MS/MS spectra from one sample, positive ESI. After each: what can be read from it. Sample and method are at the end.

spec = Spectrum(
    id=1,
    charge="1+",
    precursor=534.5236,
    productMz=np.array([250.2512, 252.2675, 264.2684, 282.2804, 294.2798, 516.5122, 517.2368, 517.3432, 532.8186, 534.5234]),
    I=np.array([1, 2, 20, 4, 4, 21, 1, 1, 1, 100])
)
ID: Cer 18:1;O2/17:0, C35H69NO3, [M+H-H2O]+; ceramide by its class-specific fragments. RT 8.5 min.
Peak formulas, by exact mass: 534.5234 C35H68NO2+ precursor | 516.5122 C35H66NO+ loss of H2O | 294.2798 C19H36NO+ | 282.2804 C18H36NO+ | 264.2684 C18H34N+ | 252.2675 C17H34N+ | 250.2512 C17H32N+

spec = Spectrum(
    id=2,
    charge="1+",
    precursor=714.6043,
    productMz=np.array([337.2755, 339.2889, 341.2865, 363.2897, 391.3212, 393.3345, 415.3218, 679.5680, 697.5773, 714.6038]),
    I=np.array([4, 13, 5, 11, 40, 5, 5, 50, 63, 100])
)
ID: [M+NH4]+ of DG 42:6, C45H76O5 (rule-based lipid annotation). RT 8.2 min.
Peak formulas, by exact mass: 714.6038 C45H80NO5+ precursor | 697.5773 C45H77O5+ loss of NH3 | 679.5680 C45H75O4+ loss of H2O + NH3 | 415.3218 C27H43O3+ | 393.3345 C25H45O3+ | 391.3212 C25H43O3+ | 363.2897 C23H39O3+ | 339.2889 C21H39O3+

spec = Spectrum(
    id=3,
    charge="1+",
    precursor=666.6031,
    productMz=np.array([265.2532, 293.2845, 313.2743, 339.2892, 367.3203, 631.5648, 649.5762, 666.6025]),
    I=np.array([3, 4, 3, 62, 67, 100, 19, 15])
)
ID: DG 18:1_20:1, C41H76O5, [M+NH4]+; diacylglycerol by its class-specific fragments. RT 8.5 min.
Peak formulas, by exact mass: 666.6025 C41H80NO5+ precursor | 649.5762 C41H77O5+ loss of NH3 | 631.5648 C41H75O4+ loss of H2O + NH3 | 367.3203 C23H43O3+ | 339.2892 C21H39O3+ | 293.2845 C20H37O+

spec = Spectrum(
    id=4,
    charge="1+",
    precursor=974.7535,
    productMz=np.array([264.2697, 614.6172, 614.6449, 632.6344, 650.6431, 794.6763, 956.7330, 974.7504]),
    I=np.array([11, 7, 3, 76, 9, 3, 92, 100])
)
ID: Likely formula C54H103NO13 ([M+H]+, ion C54H104NO13+). Likely class: Sphingolipids. Confidence 1.00. RT 8.2 min.
Peak formulas, by exact mass: 974.7504 C54H104NO13+ precursor | 956.7330 C54H102NO12+ loss of H2O | 650.6431 C42H84NO3+ | 632.6344 C42H82NO2+ | 264.2697 C18H34N+

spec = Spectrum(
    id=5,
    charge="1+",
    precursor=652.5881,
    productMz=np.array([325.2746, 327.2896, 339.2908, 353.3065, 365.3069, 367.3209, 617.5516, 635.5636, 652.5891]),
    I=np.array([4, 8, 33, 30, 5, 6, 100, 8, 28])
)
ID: Fragments are those of a diacylglycerol. Mass fits DG 18:1_19:1, C40H74O5, as [M+NH4]+. Chain lengths come from the fragments; sn-positions and double-bond positions are open. RT 8.3 min.
Peak formulas, by exact mass: 652.5891 C40H78NO5+ precursor | 635.5636 C40H75O5+ loss of NH3 | 617.5516 C40H73O4+ loss of H2O + NH3 | 367.3209 C23H43O3+ | 365.3069 C23H41O3+ | 353.3065 C22H41O3+ | 339.2908 C21H39O3+ | 327.2896 C20H39O3+

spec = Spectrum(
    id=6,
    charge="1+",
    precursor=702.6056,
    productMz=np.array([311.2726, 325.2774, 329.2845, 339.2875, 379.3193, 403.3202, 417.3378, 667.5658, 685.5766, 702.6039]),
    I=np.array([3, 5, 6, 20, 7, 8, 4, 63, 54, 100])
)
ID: diacylglycerol; DG 41:5; C44H76O5; [M+NH4]+. RT 8.3 min.
Peak formulas, by exact mass: 702.6039 C44H80NO5+ precursor | 685.5766 C44H77O5+ loss of NH3 | 667.5658 C44H75O4+ loss of H2O + NH3 | 417.3378 C27H45O3+ | 403.3202 C26H43O3+ | 379.3193 C24H43O3+ | 339.2875 C21H39O3+ | 329.2845 C23H37O+ | 311.2726 C23H35+

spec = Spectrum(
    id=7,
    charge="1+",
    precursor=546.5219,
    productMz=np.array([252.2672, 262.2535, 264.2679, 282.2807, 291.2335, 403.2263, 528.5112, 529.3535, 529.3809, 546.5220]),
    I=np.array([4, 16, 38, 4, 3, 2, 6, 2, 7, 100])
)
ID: ceramide; Cer 36:2;O2; C36H69NO3; [M+H-H2O]+. RT 8.4 min.
Peak formulas, by exact mass: 546.5220 C36H68NO2+ precursor | 528.5112 C36H66NO+ loss of H2O | 291.2335 C19H31O2+ | 282.2807 C18H36NO+ | 264.2679 C18H34N+ | 262.2535 C18H32N+ | 252.2672 C17H34N+

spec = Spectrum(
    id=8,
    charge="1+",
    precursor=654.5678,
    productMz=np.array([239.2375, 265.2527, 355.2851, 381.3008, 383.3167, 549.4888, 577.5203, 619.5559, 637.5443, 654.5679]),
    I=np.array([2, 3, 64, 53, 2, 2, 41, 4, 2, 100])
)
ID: Likely formula C39H72O6 ([M+NH4]+, ion C39H76NO6+). Likely class: Glycerolipids. Confidence 0.98. RT 8.4 min.
Peak formulas, by exact mass: 654.5679 C39H76NO6+ precursor | 577.5203 C37H69O4+ loss of C2H7NO2 | 381.3008 C23H41O4+ | 355.2851 C21H39O4+ | 265.2527 C18H33O+

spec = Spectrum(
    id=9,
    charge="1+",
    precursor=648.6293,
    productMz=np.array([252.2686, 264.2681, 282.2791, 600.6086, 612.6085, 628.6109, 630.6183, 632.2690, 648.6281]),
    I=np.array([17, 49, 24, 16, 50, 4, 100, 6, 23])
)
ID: [M+H]+ of Cer 18:1;O2/24:1, C42H81NO3 (rule-based lipid annotation). RT 8.4 min.
Peak formulas, by exact mass: 648.6281 C42H82NO3+ precursor | 630.6183 C42H80NO2+ loss of H2O | 612.6085 C42H78NO+ loss of 2 H2O | 600.6086 C41H78NO+ loss of CH4O2 | 282.2791 C18H36NO+ | 264.2681 C18H34N+ | 252.2686 C17H34N+

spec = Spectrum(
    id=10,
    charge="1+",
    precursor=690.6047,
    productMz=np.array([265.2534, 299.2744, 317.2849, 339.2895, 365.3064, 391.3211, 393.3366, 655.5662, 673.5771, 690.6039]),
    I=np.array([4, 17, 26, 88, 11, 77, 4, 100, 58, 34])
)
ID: [M+NH4]+ of DG 18:1_22:3, C43H76O5 (rule-based lipid annotation). RT 8.3 min.
Peak formulas, by exact mass: 690.6039 C43H80NO5+ precursor | 673.5771 C43H77O5+ loss of NH3 | 655.5662 C43H75O4+ loss of H2O + NH3 | 391.3211 C25H43O3+ | 365.3064 C23H41O3+ | 339.2895 C21H39O3+ | 317.2849 C22H37O+ | 299.2744 C22H35+

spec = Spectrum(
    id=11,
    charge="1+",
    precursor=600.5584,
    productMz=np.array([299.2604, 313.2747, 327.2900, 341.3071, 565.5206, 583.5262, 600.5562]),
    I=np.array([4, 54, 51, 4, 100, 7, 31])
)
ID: Level 3: DG 16:0_17:0 | C36H70O5 | [M+NH4]+. RT 8.0 min.
Peak formulas, by exact mass: 600.5562 C36H74NO5+ precursor | 583.5262 C36H71O5+ loss of NH3 | 565.5206 C36H69O4+ loss of H2O + NH3 | 327.2900 C20H39O3+ | 313.2747 C19H37O3+

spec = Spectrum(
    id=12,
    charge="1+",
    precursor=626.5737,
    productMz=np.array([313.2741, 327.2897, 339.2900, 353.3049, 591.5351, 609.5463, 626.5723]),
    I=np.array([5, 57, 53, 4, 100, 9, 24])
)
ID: Head-group and chain ions give diacylglycerol: DG 17:0_18:1, C38H72O5, [M+NH4]+. RT 8.1 min.
Peak formulas, by exact mass: 626.5723 C38H76NO5+ precursor | 609.5463 C38H73O5+ loss of NH3 | 591.5351 C38H71O4+ loss of H2O + NH3 | 353.3049 C22H41O3+ | 339.2900 C21H39O3+ | 327.2897 C20H39O3+ | 313.2741 C19H37O3+

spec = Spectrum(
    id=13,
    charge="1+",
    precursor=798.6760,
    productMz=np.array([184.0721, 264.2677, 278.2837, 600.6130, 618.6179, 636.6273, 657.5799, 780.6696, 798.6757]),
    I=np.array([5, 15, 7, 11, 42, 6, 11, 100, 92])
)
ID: Likely formula C47H91NO8 ([M+H]+, ion C47H92NO8+). Confidence 0.99. RT 8.1 min.
Peak formulas, by exact mass: 798.6757 C47H92NO8+ precursor | 780.6696 C47H90NO7+ loss of H2O | 636.6273 C41H82NO3+ | 618.6179 C41H80NO2+ | 278.2837 C19H36N+ | 264.2677 C18H34N+

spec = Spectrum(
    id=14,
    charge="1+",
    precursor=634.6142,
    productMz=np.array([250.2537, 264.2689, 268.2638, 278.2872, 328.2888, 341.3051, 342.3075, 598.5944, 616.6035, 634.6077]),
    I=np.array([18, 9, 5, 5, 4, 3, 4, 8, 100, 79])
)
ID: Likely formula C41H79NO3 ([M+H]+, ion C41H80NO3+). Confidence 0.94. RT 8.2 min.
Peak formulas, by exact mass: 634.6077 C41H80NO3+ precursor | 616.6035 C41H78NO2+ loss of H2O | 598.5944 C41H76NO+ loss of 2 H2O | 268.2638 C17H34NO+ | 264.2689 C18H34N+ | 250.2537 C17H32N+

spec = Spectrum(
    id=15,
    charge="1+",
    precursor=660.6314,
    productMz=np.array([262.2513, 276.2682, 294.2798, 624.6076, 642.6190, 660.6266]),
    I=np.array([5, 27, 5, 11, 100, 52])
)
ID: Likely formula C43H81NO3 ([M+H]+, ion C43H82NO3+). Confidence 0.97. RT 8.4 min.
Peak formulas, by exact mass: 660.6266 C43H82NO3+ precursor | 642.6190 C43H80NO2+ loss of H2O | 624.6076 C43H78NO+ loss of 2 H2O | 294.2798 C19H36NO+ | 276.2682 C19H34N+ | 262.2513 C18H32N+

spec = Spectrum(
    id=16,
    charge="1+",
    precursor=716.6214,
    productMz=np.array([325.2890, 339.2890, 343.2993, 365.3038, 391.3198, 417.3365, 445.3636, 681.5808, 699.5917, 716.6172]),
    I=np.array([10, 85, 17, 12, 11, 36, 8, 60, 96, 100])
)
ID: Fragments are those of a diacylglycerol. Mass fits DG 18:1_24:4, C45H78O5, as [M+NH4]+. RT 8.5 min.
Peak formulas, by exact mass: 716.6172 C45H82NO5+ precursor | 699.5917 C45H79O5+ loss of NH3 | 681.5808 C45H77O4+ loss of H2O + NH3 | 417.3365 C27H45O3+ | 391.3198 C25H43O3+ | 365.3038 C23H41O3+ | 343.2993 C24H39O+ | 339.2890 C21H39O3+ | 325.2890 C24H37+

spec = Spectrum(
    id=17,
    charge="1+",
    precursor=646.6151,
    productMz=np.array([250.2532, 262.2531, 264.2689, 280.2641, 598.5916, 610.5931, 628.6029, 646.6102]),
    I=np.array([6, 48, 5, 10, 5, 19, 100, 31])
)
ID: Likely formula C42H79NO3 ([M+H]+, ion C42H80NO3+). Confidence 0.99. RT 8.1 min.
Peak formulas, by exact mass: 646.6102 C42H80NO3+ precursor | 628.6029 C42H78NO2+ loss of H2O | 610.5931 C42H76NO+ loss of 2 H2O | 598.5916 C41H76NO+ loss of CH4O2 | 280.2641 C18H34NO+ | 264.2689 C18H34N+ | 262.2531 C18H32N+ | 250.2532 C17H32N+

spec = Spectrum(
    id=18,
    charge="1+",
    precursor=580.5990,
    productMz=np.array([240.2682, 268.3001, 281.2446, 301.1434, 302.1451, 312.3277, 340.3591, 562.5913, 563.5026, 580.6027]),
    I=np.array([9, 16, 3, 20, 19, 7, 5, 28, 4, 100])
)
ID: Likely formula C38H77NO2 ([M+H]+, ion C38H78NO2+). Confidence 0.94. RT 8.5 min.
Peak formulas, by exact mass: 580.6027 C38H78NO2+ precursor | 562.5913 C38H76NO+ loss of H2O | 340.3591 C22H46NO+ | 312.3277 C20H42NO+ | 268.3001 C18H38N+ | 240.2682 C16H34N+
Structure candidates for C38H77NO2 [M+H]+, most likely first: 0.29 N-[(2S,3R)-3-hydroxyoctadecan-2-yl]icosanamide, CCCCCCCCCCCCCCCCCCCC(=O)NC(C)C(O)CCCCCCCCCCCCCCC | 0.10 N-(1-hydroxyoctadecan-2-yl)icosanamide, CCCCCCCCCCCCCCCCCCCC(=O)NC(CO)CCCCCCCCCCCCCCCC | 0.61 not listed

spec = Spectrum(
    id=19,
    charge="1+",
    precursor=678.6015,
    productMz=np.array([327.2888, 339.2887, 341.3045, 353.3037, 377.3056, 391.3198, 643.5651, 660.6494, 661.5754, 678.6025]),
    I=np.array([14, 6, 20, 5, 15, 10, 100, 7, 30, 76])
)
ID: Likely formula C42H76O5 ([M+NH4]+, ion C42H80NO5+). Confidence 1.00. RT 8.5 min.
Peak formulas, by exact mass: 678.6025 C42H80NO5+ precursor | 661.5754 C42H77O5+ loss of NH3 | 643.5651 C42H75O4+ loss of H2O + NH3 | 391.3198 C25H43O3+ | 377.3056 C24H41O3+ | 353.3037 C22H41O3+ | 341.3045 C21H41O3+ | 339.2887 C21H39O3+ | 327.2888 C20H39O3+

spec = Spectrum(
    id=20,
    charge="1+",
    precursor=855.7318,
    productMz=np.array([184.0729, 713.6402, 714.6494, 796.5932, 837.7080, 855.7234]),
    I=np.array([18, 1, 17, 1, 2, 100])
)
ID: Level 3: SM 45:2;O2 | C50H99N2O6P | [M+H]+. RT 8.4 min.
Peak formulas, by exact mass: 855.7234 C50H100N2O6P+ precursor | 714.6494 C43H89NO4P+ | 184.0729 C5H15NO4P+

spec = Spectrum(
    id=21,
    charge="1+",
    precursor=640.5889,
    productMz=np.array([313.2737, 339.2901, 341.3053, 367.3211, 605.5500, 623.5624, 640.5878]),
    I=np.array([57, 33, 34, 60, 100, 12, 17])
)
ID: Fragments are those of a diacylglycerol. Mass fits DG 36:1, C39H74O5, as [M+NH4]+. RT 8.4 min.
Peak formulas, by exact mass: 640.5878 C39H78NO5+ precursor | 623.5624 C39H75O5+ loss of NH3 | 605.5500 C39H73O4+ loss of H2O + NH3 | 367.3211 C23H43O3+ | 341.3053 C21H41O3+ | 339.2901 C21H39O3+ | 313.2737 C19H37O3+

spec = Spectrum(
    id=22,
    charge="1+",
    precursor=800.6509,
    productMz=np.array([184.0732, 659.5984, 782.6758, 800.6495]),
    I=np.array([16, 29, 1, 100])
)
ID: ether phosphatidylcholine; PC O-38:2; C46H90NO7P; [M+H]+. RT 8.0 min.
Peak formulas, by exact mass: 800.6495 C46H91NO7P+ precursor | 659.5984 C43H79O4+ | 184.0732 C5H15NO4P+

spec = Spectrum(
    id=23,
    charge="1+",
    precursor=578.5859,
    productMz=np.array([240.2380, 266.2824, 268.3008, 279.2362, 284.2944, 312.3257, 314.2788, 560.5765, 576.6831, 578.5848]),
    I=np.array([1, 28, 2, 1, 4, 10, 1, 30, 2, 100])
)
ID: The ion is C38H76NO2+. Confidence 1.00. RT 8.1 min.
Peak formulas, by exact mass: 578.5848 C38H76NO2+ precursor | 560.5765 C38H74NO+ loss of H2O | 312.3257 C20H42NO+ | 284.2944 C18H38NO+ | 268.3008 C18H38N+ | 266.2824 C18H36N+

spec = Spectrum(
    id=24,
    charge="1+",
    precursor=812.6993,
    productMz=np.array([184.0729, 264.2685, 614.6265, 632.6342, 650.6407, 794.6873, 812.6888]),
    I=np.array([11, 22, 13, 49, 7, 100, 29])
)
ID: Likely formula C48H93NO8 ([M+H]+, ion C48H94NO8+). Likely class: Sphingolipids. Confidence 1.00. RT 8.4 min.
Peak formulas, by exact mass: 812.6888 C48H94NO8+ precursor | 794.6873 C48H92NO7+ loss of H2O | 650.6407 C42H84NO3+ | 632.6342 C42H82NO2+ | 614.6265 C42H80NO+ | 264.2685 C18H34N+ | 184.0729 C9H12O4+•

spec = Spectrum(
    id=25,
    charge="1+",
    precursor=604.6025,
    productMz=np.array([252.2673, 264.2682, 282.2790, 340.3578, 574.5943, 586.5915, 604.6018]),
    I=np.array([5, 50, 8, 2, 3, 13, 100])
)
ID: The ion is C40H78NO2+. Confidence 1.00. RT 8.4 min.
Peak formulas, by exact mass: 604.6018 C40H78NO2+ precursor | 586.5915 C40H76NO+ loss of H2O | 574.5943 C39H76NO+ loss of CH2O | 282.2790 C18H36NO+ | 264.2682 C18H34N+ | 252.2673 C17H34N+

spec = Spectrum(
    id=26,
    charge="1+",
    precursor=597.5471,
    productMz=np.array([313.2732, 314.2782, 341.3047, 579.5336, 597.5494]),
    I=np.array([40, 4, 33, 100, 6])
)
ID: Likely formula C37H72O5 ([M+H]+, ion C37H73O5+). Likely class: Glycerolipids. Confidence 1.00. RT 8.4 min.
Peak formulas, by exact mass: 597.5494 C37H73O5+ precursor | 579.5336 C37H71O4+ loss of H2O | 341.3047 C21H41O3+ | 313.2732 C19H37O3+

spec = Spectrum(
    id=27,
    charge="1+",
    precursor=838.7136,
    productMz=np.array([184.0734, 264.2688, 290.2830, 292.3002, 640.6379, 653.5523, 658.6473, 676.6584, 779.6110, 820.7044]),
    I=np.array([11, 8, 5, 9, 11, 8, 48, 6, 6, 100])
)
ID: Likely formula C50H95NO8 ([M+H]+, ion C50H96NO8+). Confidence 0.97. RT 8.4 min.
Peak formulas, by exact mass: 820.7044 C50H94NO7+ loss of H2O | 676.6584 C44H86NO3+ | 658.6473 C44H84NO2+ | 640.6379 C44H82NO+ | 292.3002 C20H38N+ | 290.2830 C20H36N+ | 264.2688 C18H34N+ | 184.0734 C9H12O4+•

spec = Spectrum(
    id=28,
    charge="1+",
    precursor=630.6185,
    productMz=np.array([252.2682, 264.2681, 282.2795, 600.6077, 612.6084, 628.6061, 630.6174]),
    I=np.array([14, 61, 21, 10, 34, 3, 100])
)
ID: The ion is C42H80NO2+. Confidence 1.00. RT 8.4 min.
Peak formulas, by exact mass: 630.6174 C42H80NO2+ precursor | 612.6084 C42H78NO+ loss of H2O | 600.6077 C41H78NO+ loss of CH2O | 282.2795 C18H36NO+ | 264.2681 C18H34N+ | 252.2682 C17H34N+

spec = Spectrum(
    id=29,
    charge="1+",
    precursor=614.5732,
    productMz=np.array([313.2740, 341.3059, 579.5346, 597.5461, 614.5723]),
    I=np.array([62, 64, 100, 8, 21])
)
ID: Level 3: DG 16:0_18:0 | C37H72O5 | [M+NH4]+. RT 8.4 min.
Peak formulas, by exact mass: 614.5723 C37H76NO5+ precursor | 597.5461 C37H73O5+ loss of NH3 | 579.5346 C37H71O4+ loss of H2O + NH3 | 341.3059 C21H41O3+ | 313.2740 C19H37O3+

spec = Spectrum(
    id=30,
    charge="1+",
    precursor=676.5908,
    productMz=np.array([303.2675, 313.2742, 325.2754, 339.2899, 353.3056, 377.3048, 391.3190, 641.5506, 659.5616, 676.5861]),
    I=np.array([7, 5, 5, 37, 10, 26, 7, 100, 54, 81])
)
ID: Head-group and chain ions give diacylglycerol: DG 18:1_21:3, C42H74O5, [M+NH4]+. RT 8.1 min.
Peak formulas, by exact mass: 676.5861 C42H78NO5+ precursor | 659.5616 C42H75O5+ loss of NH3 | 641.5506 C42H73O4+ loss of H2O + NH3 | 391.3190 C25H43O3+ | 377.3048 C24H41O3+ | 353.3056 C22H41O3+ | 339.2899 C21H39O3+ | 325.2754 C20H37O3+ | 313.2742 C19H37O3+ | 303.2675 C21H35O+

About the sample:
Organism: Homo sapiens
Sample metadata: treatment: BSA-oleate; medium: delipidated serum DMEM; strain: HuH-7_Lok; genotype: GCKR knockdown (shRNA); dose: 200 µM oleate for 24 h; material: HuH-7_Lok liver cell line cells
Study: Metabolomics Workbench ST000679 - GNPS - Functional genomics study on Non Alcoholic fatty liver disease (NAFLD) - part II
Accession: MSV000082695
